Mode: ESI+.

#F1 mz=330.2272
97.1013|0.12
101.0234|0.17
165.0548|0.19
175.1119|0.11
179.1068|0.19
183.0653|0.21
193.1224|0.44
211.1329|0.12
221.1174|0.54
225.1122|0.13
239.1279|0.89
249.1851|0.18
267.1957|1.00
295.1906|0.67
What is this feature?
Likely formula C17H28O5 ([M+NH4]+, ion C17H32NO5+). Confidence 0.96. tR 9.0 min.
Annotated peaks: 295.1906 = C17H27O4+ (loss of H2O + NH3); 267.1957 = C16H27O3+ (loss of CH5NO2); 249.1851 = C16H25O2+ (loss of CH7NO3); 211.1329 = C12H19O3+ (loss of C5H13NO2); 179.1068 = C11H15O2+ (loss of C6H17NO3); 175.1119 = C12H15O+ (loss of C5H17NO4); 165.0548 = C9H9O3+ (loss of C8H23NO2); 101.0234 = C4H5O3+; 97.1013 = C7H13+

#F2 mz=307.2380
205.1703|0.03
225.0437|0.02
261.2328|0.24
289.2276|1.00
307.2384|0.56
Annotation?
The ion is C18H31N2O2+. Confidence 0.99. tR 9.0 min.
Annotated peaks: 307.2384 = precursor; 289.2276 = C18H29N2O+ (loss of H2O); 261.2328 = C17H29N2+ (loss of CH2O2)

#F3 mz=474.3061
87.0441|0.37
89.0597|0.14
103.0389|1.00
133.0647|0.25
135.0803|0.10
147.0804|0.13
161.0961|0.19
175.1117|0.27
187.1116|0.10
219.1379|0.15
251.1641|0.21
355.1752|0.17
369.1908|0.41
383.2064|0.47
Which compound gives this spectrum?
Likely formula C24H40O8 ([M+NH4]+, ion C24H44NO8+). Confidence 0.90. tR 9.1 min.
Annotated peaks: 251.1641 = C15H23O3+; 219.1379 = C14H19O2+; 187.1116 = C13H15O+; 175.1117 = C12H15O+; 161.0961 = C11H13O+; 147.0804 = C10H11O+; 135.0803 = C9H11O+; 133.0647 = C9H9O+; 103.0389 = C4H7O3+; 89.0597 = C4H9O2+; 87.0441 = C4H7O2+

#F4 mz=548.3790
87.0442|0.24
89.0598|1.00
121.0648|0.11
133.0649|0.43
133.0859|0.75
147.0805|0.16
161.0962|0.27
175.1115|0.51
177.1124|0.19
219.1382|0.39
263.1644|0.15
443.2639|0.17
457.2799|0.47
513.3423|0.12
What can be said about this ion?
Likely formula C28H50O9 ([M+NH4]+, ion C28H54NO9+). Confidence 0.99. tR 9.1 min.
Annotated peaks: 513.3423 = C28H49O8+ (loss of H2O + NH3); 263.1644 = C16H23O3+; 219.1382 = C14H19O2+; 177.1124 = C8H17O4+; 175.1115 = C12H15O+; 161.0962 = C11H13O+; 147.0805 = C10H11O+; 133.0859 = C6H13O3+; 133.0649 = C9H9O+; 121.0648 = C8H9O+; 89.0598 = C4H9O2+; 87.0442 = C4H7O2+

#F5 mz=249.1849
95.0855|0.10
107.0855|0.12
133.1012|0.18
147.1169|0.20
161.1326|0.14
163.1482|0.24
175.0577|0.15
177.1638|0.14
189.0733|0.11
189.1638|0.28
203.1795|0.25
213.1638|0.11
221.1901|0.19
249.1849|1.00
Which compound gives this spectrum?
The ion is C16H25O2+. Confidence 1.00. tR 9.1 min.
Annotated peaks: 249.1849 = precursor; 221.1901 = C15H25O+ (loss of CO); 213.1638 = C16H21+ (loss of 2 H2O); 203.1795 = C15H23+ (loss of CH2O2); 189.1638 = C14H21+ (loss of C2H4O2); 177.1638 = C13H21+ (loss of C3H4O2); 163.1482 = C12H19+ (loss of C4H6O2); 161.1326 = C12H17+ (loss of C4H8O2); 147.1169 = C11H15+ (loss of C5H10O2); 133.1012 = C10H13+ (loss of C6H12O2); 107.0855 = C8H11+ (loss of C8H14O2); 95.0855 = C7H11+ (loss of C9H14O2)

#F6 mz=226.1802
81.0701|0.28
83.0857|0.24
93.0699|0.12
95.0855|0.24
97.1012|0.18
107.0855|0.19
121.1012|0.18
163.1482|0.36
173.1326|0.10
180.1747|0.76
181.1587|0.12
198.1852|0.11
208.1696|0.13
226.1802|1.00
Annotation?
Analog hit: Brassylic acid | O=C(O)CCCCCCCCCCCC(=O)O | [M+H-H2O]+ | delta -0.9840 | +HN -O. That gives C13H24NO2+. Likely change: O replaced by NH (such as acid to amide). The scaffold is a hypothesis. tR 9.2 min.
Annotated peaks: 226.1802 = precursor; 208.1696 = C13H22NO+ (loss of H2O); 181.1587 = C12H21O+ (loss of CH3NO); 180.1747 = C12H22N+ (loss of CH2O2); 173.1326 = C13H17+ (loss of 2 H2O + NH3); 163.1482 = C12H19+ (loss of CH5NO2); 121.1012 = C9H13+ (loss of C4H11NO2); 107.0855 = C8H11+ (loss of C5H13NO2); 97.1012 = C7H13+ (loss of C6H11NO2); 95.0855 = C7H11+ (loss of C6H13NO2); 93.0699 = C7H9+ (loss of C6H15NO2); 83.0857 = C6H11+ (loss of C7H13NO2); 81.0701 = C6H9+ (loss of C7H15NO2)

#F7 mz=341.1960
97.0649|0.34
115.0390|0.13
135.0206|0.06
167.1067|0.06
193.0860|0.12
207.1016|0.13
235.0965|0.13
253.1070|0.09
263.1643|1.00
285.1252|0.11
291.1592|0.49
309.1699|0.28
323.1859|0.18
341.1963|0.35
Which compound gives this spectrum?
The ion is C18H29O6+. Confidence 0.99. tR 9.2 min.
Annotated peaks: 341.1963 = precursor; 323.1859 = C18H27O5+ (loss of H2O); 309.1699 = C17H25O5+ (loss of CH4O); 291.1592 = C17H23O4+ (loss of CH6O2); 263.1643 = C16H23O3+ (loss of C2H6O3); 253.1070 = C13H17O5+ (loss of C5H12O); 207.1016 = C12H15O3+ (loss of C6H14O3); 193.0860 = C11H13O3+ (loss of C7H16O3); 167.1067 = C10H15O2+ (loss of C8H14O4); 115.0390 = C5H7O3+; 97.0649 = C6H9O+

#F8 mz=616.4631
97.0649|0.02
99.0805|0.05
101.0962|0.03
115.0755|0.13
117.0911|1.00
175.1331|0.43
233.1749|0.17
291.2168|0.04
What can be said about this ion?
PPG (10), CC(O)COC(C)COC(C)COC(C)COC(C)COC(C)COC(C)COC(C)COC(C)COC(C)CO or a close isomer (C30H62O11, [M+NH4]+). Likely class: Organooxygen compounds. Confidence 0.95. tR 9.2 min.
Annotated peaks: 233.1749 = C12H25O4+; 175.1331 = C9H19O3+; 117.0911 = C6H13O2+; 115.0755 = C6H11O2+; 99.0805 = C6H11O+
Ranked candidates for C30H62O11 [M+NH4]+: PPG (10), CC(O)COC(C)COC(C)COC(C)COC(C)COC(C)COC(C)COC(C)COC(C)COC(C)CO: 0.48; CC(O)COC(C)COC(C)COC(C)COC(C)COCC(C)OCC(C)OCC(C)OCC(C)OCC(C)O: 0.10; not listed: 0.42

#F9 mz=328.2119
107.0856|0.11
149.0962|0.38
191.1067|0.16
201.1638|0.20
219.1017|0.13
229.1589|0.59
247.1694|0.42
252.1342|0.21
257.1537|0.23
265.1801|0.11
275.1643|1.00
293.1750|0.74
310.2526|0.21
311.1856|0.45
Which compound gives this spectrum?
Likely formula C17H26O5 ([M+NH4]+, ion C17H30NO5+). Confidence 0.99. tR 9.2 min.
Annotated peaks: 311.1856 = C17H27O5+ (loss of NH3); 293.1750 = C17H25O4+ (loss of H2O + NH3); 275.1643 = C17H23O3+ (loss of 2 H2O + NH3); 265.1801 = C16H25O3+ (loss of CH5NO2); 257.1537 = C17H21O2+ (loss of H9NO3); 247.1694 = C16H23O2+ (loss of CH7NO3); 229.1589 = C16H21O+ (loss of CH9NO4); 201.1638 = C15H21+ (loss of C2H9NO5); 149.0962 = C10H13O+ (loss of C7H17NO4); 107.0856 = C8H11+

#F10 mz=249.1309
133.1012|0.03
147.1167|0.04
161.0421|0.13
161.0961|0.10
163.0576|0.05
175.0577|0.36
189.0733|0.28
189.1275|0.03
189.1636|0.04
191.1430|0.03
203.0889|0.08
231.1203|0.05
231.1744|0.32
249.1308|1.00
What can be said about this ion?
The ion is C15H21OS+. Confidence 0.91. tR 9.2 min.
Annotated peaks: 249.1308 = precursor; 231.1203 = C15H19S+ (loss of H2O); 203.0889 = C13H15S+ (loss of C2H6O); 191.1430 = C13H19O+ (loss of C2H2S); 189.1636 = C14H21+ (loss of COS); 189.1275 = C13H17O+ (loss of C2H4S); 189.0733 = C12H13S+ (loss of C3H8O); 175.0577 = C11H11S+ (loss of C4H10O); 163.0576 = C10H11S+ (loss of C5H10O); 161.0961 = C11H13O+ (loss of C4H8S); 161.0421 = C10H9S+ (loss of C5H12O); 147.1167 = C11H15+ (loss of C4H6OS); 133.1012 = C10H13+ (loss of C5H8OS)

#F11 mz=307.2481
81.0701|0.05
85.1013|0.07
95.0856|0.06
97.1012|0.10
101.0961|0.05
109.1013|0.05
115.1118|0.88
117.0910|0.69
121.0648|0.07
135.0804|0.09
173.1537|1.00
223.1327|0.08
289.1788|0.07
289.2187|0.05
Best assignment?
Likely formula C16H34O5 ([M+H]+, ion C16H35O5+). Likely class: Organooxygen compounds. Confidence 0.98. tR 9.2 min.
Annotated peaks: 173.1537 = C10H21O2+ (loss of C6H14O3); 135.0804 = C9H11O+ (loss of C7H24O4); 121.0648 = C8H9O+ (loss of C8H26O4); 117.0910 = C6H13O2+ (loss of C10H22O3); 115.1118 = C7H15O+ (loss of C9H20O4); 109.1013 = C8H13+ (loss of C8H22O5); 101.0961 = C6H13O+; 97.1012 = C7H13+; 95.0856 = C7H11+; 85.1013 = C6H13+; 81.0701 = C6H9+

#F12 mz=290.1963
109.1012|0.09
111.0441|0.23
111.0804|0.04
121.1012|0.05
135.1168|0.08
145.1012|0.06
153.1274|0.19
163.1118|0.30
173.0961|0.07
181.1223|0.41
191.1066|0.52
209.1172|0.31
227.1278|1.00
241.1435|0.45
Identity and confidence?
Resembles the [M+NH4]+ spectrum of 4-Oxododecanedioic acid (O=C(O)CCCCCCCC(=O)CCC(=O)O, m/z 262.1649); the precursor differs by +C2H4. Likely C14H24O5, observed as [M+NH4]+. Treat the relationship as a lead only. tR 9.3 min.
Annotated peaks: 227.1278 = C12H19O4+ (loss of C2H9NO); 209.1172 = C12H17O3+ (loss of C2H11NO2); 191.1066 = C12H15O2+ (loss of C2H13NO3); 181.1223 = C11H17O2+ (loss of C3H11NO3); 173.0961 = C12H13O+ (loss of C2H15NO4); 163.1118 = C11H15O+ (loss of C3H13NO4); 153.1274 = C10H17O+ (loss of C4H11NO4); 145.1012 = C11H13+ (loss of C3H15NO5); 135.1168 = C10H15+ (loss of C4H13NO5); 121.1012 = C9H13+ (loss of C5H15NO5); 111.0804 = C7H11O+ (loss of C7H17NO4); 111.0441 = C6H7O2+ (loss of C8H21NO3); 109.1012 = C8H13+ (loss of C6H15NO5)

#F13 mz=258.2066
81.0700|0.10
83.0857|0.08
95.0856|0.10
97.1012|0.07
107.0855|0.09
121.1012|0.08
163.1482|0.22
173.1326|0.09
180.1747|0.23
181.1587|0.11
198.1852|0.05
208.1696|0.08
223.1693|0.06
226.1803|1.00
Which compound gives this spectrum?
The ion is C14H28NO3+. Likely class: Fatty Acyls. Confidence 1.00. tR 9.3 min.
Annotated peaks: 226.1803 = C13H24NO2+ (loss of CH4O); 223.1693 = C14H23O2+ (loss of H2O + NH3); 208.1696 = C13H22NO+ (loss of CH6O2); 198.1852 = C12H24NO+ (loss of C2H4O2); 181.1587 = C12H21O+ (loss of C2H7NO2); 180.1747 = C12H22N+ (loss of C2H6O3); 173.1326 = C13H17+ (loss of CH11NO3); 163.1482 = C12H19+ (loss of C2H9NO3); 121.1012 = C9H13+ (loss of C5H15NO3); 107.0855 = C8H11+ (loss of C6H17NO3); 97.1012 = C7H13+ (loss of C7H15NO3); 95.0856 = C7H11+ (loss of C7H17NO3); 83.0857 = C6H11+ (loss of C8H17NO3); 81.0700 = C6H9+ (loss of C8H19NO3)

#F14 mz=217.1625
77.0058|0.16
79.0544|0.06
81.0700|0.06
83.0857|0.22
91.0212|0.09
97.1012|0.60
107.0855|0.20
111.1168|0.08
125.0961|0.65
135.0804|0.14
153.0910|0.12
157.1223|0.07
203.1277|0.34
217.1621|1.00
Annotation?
Likely formula C12H24OS ([M+H]+, ion C12H25OS+). Confidence 0.90. tR 9.3 min.
Annotated peaks: 217.1621 = precursor; 125.0961 = C8H13O+ (loss of C4H12S); 111.1168 = C8H15+ (loss of C4H10OS); 107.0855 = C8H11+ (loss of C4H14OS); 97.1012 = C7H13+ (loss of C5H12OS); 91.0212 = C3H7OS+ (loss of C9H18); 83.0857 = C6H11+ (loss of C6H14OS); 81.0700 = C6H9+ (loss of C6H16OS); 79.0544 = C6H7+ (loss of C6H18OS); 77.0058 = C2H5OS+ (loss of C10H20)

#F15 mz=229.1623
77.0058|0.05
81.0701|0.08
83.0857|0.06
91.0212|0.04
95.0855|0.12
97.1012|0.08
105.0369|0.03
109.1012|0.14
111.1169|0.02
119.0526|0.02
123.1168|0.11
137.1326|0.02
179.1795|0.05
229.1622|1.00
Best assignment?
Likely formula C13H24OS ([M+H]+, ion C13H25OS+). Confidence 0.91. tR 9.3 min.
Annotated peaks: 229.1622 = precursor; 179.1795 = C13H23+ (loss of H2OS); 137.1326 = C10H17+ (loss of C3H8OS); 123.1168 = C9H15+ (loss of C4H10OS); 119.0526 = C5H11OS+ (loss of C8H14); 111.1169 = C8H15+ (loss of C5H10OS); 109.1012 = C8H13+ (loss of C5H12OS); 105.0369 = C4H9OS+ (loss of C9H16); 97.1012 = C7H13+ (loss of C6H12OS); 95.0855 = C7H11+ (loss of C6H14OS); 91.0212 = C3H7OS+ (loss of C10H18); 83.0857 = C6H11+ (loss of C7H14OS); 81.0701 = C6H9+ (loss of C7H16OS); 77.0058 = C2H5OS+ (loss of C11H20)

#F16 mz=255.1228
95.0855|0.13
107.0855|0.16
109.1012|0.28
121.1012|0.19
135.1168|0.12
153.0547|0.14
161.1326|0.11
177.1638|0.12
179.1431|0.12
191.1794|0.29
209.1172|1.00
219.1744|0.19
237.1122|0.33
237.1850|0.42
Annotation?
The ion is C13H19O5+. Confidence 1.00. tR 9.4 min.
Annotated peaks: 237.1122 = C13H17O4+ (loss of H2O); 209.1172 = C12H17O3+ (loss of CH2O2); 153.0547 = C8H9O3+ (loss of C5H10O2); 135.1168 = C10H15+ (loss of C3H4O5); 121.1012 = C9H13+ (loss of C4H6O5); 109.1012 = C8H13+ (loss of C5H6O5); 107.0855 = C8H11+ (loss of C5H8O5); 95.0855 = C7H11+ (loss of C6H8O5)

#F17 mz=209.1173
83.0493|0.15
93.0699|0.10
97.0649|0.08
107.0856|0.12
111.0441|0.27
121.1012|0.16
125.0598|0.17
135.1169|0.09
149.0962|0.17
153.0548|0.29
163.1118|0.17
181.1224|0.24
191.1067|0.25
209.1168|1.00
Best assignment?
The ion is C12H17O3+. Confidence 1.00. Possibly an in-source product of F16. tR 9.4 min.
Annotated peaks: 209.1168 = precursor; 191.1067 = C12H15O2+ (loss of H2O); 181.1224 = C11H17O2+ (loss of CO); 163.1118 = C11H15O+ (loss of CH2O2); 153.0548 = C8H9O3+ (loss of C4H8); 149.0962 = C10H13O+ (loss of C2H4O2); 135.1169 = C10H15+ (loss of C2H2O3); 125.0598 = C7H9O2+ (loss of C5H8O); 121.1012 = C9H13+ (loss of C3H4O3); 111.0441 = C6H7O2+ (loss of C6H10O); 107.0856 = C8H11+ (loss of C4H6O3); 97.0649 = C6H9O+ (loss of C6H8O2); 93.0699 = C7H9+ (loss of C5H8O3); 83.0493 = C5H7O+ (loss of C7H10O2)

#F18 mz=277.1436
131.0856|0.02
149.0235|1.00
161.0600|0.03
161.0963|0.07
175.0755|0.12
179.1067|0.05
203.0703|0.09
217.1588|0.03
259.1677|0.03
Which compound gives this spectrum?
The ion is C16H21O4+. Confidence 1.00. tR 9.4 min.
Annotated peaks: 203.0703 = C12H11O3+ (loss of C4H10O); 179.1067 = C11H15O2+ (loss of C5H6O2); 175.0755 = C11H11O2+ (loss of C5H10O2); 161.0963 = C11H13O+ (loss of C5H8O3); 149.0235 = C8H5O3+ (loss of C8H16O)

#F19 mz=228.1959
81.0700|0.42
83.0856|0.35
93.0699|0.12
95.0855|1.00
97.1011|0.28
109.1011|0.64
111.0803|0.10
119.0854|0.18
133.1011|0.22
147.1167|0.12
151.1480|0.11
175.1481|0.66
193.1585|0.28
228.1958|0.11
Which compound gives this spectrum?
The ion is C13H26NO2+. Likely class: Fatty Acyls. Confidence 1.00. tR 9.4 min.
Annotated peaks: 228.1958 = precursor; 193.1585 = C13H21O+ (loss of H2O + NH3); 175.1481 = C13H19+ (loss of 2 H2O + NH3); 151.1480 = C11H19+ (loss of C2H7NO2); 147.1167 = C11H15+ (loss of C2H11NO2); 133.1011 = C10H13+ (loss of C3H13NO2); 119.0854 = C9H11+ (loss of C4H15NO2); 111.0803 = C7H11O+ (loss of C6H15NO); 109.1011 = C8H13+ (loss of C5H13NO2); 97.1011 = C7H13+ (loss of C6H13NO2); 95.0855 = C7H11+ (loss of C6H15NO2); 93.0699 = C7H9+ (loss of C6H17NO2); 83.0856 = C6H11+ (loss of C7H15NO2); 81.0700 = C6H9+ (loss of C7H17NO2)

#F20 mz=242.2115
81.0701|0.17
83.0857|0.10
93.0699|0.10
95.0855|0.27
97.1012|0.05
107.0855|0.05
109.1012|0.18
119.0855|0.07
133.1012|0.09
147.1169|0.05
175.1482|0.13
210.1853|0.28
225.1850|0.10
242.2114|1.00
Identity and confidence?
The ion is C14H28NO2+. Confidence 1.00. tR 9.4 min.
Annotated peaks: 242.2114 = precursor; 225.1850 = C14H25O2+ (loss of NH3); 210.1853 = C13H24NO+ (loss of CH4O); 175.1482 = C13H19+ (loss of CH9NO2); 147.1169 = C11H15+ (loss of C3H13NO2); 133.1012 = C10H13+ (loss of C4H15NO2); 119.0855 = C9H11+ (loss of C5H17NO2); 109.1012 = C8H13+ (loss of C6H15NO2); 107.0855 = C8H11+ (loss of C6H17NO2); 97.1012 = C7H13+ (loss of C7H15NO2); 95.0855 = C7H11+ (loss of C7H17NO2); 93.0699 = C7H9+ (loss of C7H19NO2); 83.0857 = C6H11+ (loss of C8H17NO2); 81.0701 = C6H9+ (loss of C8H19NO2)

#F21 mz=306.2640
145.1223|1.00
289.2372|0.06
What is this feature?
Tentative composition C16H36NO4+. Confidence 0.78. tR 9.5 min.
Annotated peaks: 289.2372 = C16H33O4+ (loss of NH3); 145.1223 = C8H17O2+ (loss of C8H19NO2)

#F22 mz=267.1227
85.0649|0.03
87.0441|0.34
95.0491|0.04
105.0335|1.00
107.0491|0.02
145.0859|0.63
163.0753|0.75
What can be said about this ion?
The ion is C14H19O5+. Likely class: Benzene and substituted derivatives. Confidence 0.96. tR 9.5 min.
Annotated peaks: 163.0753 = C10H11O2+ (loss of C4H8O3); 145.0859 = C7H13O3+ (loss of C7H6O2); 105.0335 = C7H5O+ (loss of C7H14O4); 87.0441 = C4H7O2+ (loss of C10H12O3)

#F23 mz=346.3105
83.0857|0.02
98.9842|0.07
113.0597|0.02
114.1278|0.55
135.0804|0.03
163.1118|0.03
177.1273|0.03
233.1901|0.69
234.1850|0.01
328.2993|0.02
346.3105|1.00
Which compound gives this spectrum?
Likely formula C23H39NO ([M+H]+, ion C23H40NO+). Confidence 0.74. tR 9.5 min.
Annotated peaks: 346.3105 = precursor; 233.1901 = C16H25O+ (loss of C7H15N); 163.1118 = C11H15O+ (loss of C12H25N); 114.1278 = C7H16N+

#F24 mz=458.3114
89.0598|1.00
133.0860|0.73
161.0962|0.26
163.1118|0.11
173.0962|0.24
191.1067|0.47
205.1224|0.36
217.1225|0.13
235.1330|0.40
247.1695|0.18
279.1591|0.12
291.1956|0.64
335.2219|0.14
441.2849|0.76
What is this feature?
Likely formula C24H40O7 ([M+NH4]+, ion C24H44NO7+). Confidence 0.94. tR 9.5 min.
Annotated peaks: 441.2849 = C24H41O7+ (loss of NH3); 247.1695 = C16H23O2+; 235.1330 = C14H19O3+; 217.1225 = C14H17O2+; 205.1224 = C13H17O2+; 191.1067 = C12H15O2+; 173.0962 = C12H13O+; 163.1118 = C11H15O+; 161.0962 = C11H13O+

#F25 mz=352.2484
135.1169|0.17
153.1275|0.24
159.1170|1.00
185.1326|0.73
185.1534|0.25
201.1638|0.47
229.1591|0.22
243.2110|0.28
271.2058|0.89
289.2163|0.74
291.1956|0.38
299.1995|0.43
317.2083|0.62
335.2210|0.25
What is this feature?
Likely formula C20H30O4 ([M+NH4]+, ion C20H34NO4+). Confidence 0.99. tR 9.5 min.
Annotated peaks: 335.2210 = C20H31O4+ (loss of NH3); 291.1956 = C18H27O3+ (loss of C2H7NO); 289.2163 = C19H29O2+ (loss of CH5NO2); 271.2058 = C19H27O+ (loss of CH7NO3); 243.2110 = C18H27+ (loss of C2H7NO4); 201.1638 = C15H21+ (loss of C5H13NO4); 185.1534 = C11H21O2+ (loss of C9H13NO2); 185.1326 = C14H17+ (loss of C6H17NO4); 159.1170 = C12H15+ (loss of C8H19NO4); 153.1275 = C10H17O+ (loss of C10H17NO3); 135.1169 = C10H15+

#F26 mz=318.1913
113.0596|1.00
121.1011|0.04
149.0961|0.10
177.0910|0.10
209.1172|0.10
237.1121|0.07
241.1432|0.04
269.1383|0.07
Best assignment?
Likely formula C15H24O6 ([M+NH4]+, ion C15H28NO6+). Confidence 0.95. tR 9.5 min.
Annotated peaks: 269.1383 = C14H21O5+ (loss of CH7NO); 237.1121 = C13H17O4+ (loss of C2H11NO2); 209.1172 = C12H17O3+ (loss of C3H11NO3); 149.0961 = C10H13O+ (loss of C5H15NO5); 113.0596 = C6H9O2+
Ranked candidates for C15H24O6 [M+NH4]+: 2-[2-(2-prop-2-enoyloxypropoxy)propoxy]propyl prop-2-enoate, C=CC(=O)OCC(C)OCC(C)OCC(C)OC(=O)C=C: 0.07; C=C(C)C(=O)OCCOCCCOCCOC(=O)C(=C)C: 0.04; not listed: 0.89

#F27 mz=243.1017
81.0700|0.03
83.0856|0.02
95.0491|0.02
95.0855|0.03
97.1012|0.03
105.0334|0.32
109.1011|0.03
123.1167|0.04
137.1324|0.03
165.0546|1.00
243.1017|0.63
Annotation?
The ion is C15H15O3+. Confidence 1.00. tR 9.5 min.
Annotated peaks: 243.1017 = precursor; 165.0546 = C9H9O3+ (loss of C6H6); 105.0334 = C7H5O+ (loss of C8H10O2)

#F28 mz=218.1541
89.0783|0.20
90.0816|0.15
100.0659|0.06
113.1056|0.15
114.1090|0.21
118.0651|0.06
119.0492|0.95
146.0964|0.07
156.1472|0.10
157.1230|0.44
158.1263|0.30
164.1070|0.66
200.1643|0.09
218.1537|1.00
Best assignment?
Likely formula C14H19NO ([M+H]+, ion C14H20NO+). Confidence 0.90. tR 9.5 min.
Annotated peaks: 218.1537 = precursor; 164.1070 = C10H14NO+ (loss of C4H6); 146.0964 = C10H12N+ (loss of C4H8O); 119.0492 = C8H7O+ (loss of C6H13N); 118.0651 = C8H8N+ (loss of C6H12O)
Ranked candidates for C14H19NO [M+H]+: N-hex-5-enyl-4-methylbenzamide, C=CCCCCNC(=O)c1ccc(C)cc1: 0.37; N-but-3-en-2-yl-N-ethyl-4-methylbenzamide, C=CC(C)N(CC)C(=O)c1ccc(C)cc1: 0.03; not listed: 0.60

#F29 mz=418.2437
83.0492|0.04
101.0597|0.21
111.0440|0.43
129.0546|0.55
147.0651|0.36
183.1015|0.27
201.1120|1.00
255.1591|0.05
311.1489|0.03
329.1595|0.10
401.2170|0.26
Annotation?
Formula C20H32O8, ion [M+NH4]+. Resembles (AA-BD)2 cylic (O=C1CCCCC(=O)OCCCCOC(=O)CCCCC(=O)OCCCCO1) but not peak for peak; possibly an isomer. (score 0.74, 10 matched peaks). tR 9.6 min.
Annotated peaks: 401.2170 = C20H33O8+ (loss of NH3); 255.1591 = C14H23O4+ (loss of C6H13NO4); 201.1120 = C10H17O4+; 183.1015 = C10H15O3+; 147.0651 = C6H11O4+; 129.0546 = C6H9O3+; 111.0440 = C6H7O2+; 101.0597 = C5H9O2+; 83.0492 = C5H7O+

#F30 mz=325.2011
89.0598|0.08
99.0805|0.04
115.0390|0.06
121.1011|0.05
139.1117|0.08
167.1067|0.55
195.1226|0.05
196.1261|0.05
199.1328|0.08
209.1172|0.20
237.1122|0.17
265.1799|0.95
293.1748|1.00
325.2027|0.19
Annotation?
Likely formula C18H28O5 ([M+H]+, ion C18H29O5+). Confidence 0.93. tR 9.6 min.
Annotated peaks: 325.2027 = precursor; 293.1748 = C17H25O4+ (loss of CH4O); 265.1799 = C16H25O3+ (loss of C2H4O2); 237.1122 = C13H17O4+ (loss of C5H12O); 209.1172 = C12H17O3+ (loss of C6H12O2); 199.1328 = C11H19O3+ (loss of C7H10O2); 195.1226 = C8H19O5+ (loss of C10H10); 167.1067 = C10H15O2+ (loss of C8H14O3); 139.1117 = C9H15O+ (loss of C9H14O4); 121.1011 = C9H13+; 115.0390 = C5H7O3+; 99.0805 = C6H11O+

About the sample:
Source given for the study: environmental samples
Instrument: Q Exactive
Preparation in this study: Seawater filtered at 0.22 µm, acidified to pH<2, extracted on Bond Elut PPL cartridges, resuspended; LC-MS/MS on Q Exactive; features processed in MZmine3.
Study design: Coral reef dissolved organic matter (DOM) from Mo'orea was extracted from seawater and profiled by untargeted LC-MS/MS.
Setting: coral reef, Mo'orea
Material: seawater DOM (PPL extract)
Method: Q Exactive LC-MS/MS, PPL extract
Study: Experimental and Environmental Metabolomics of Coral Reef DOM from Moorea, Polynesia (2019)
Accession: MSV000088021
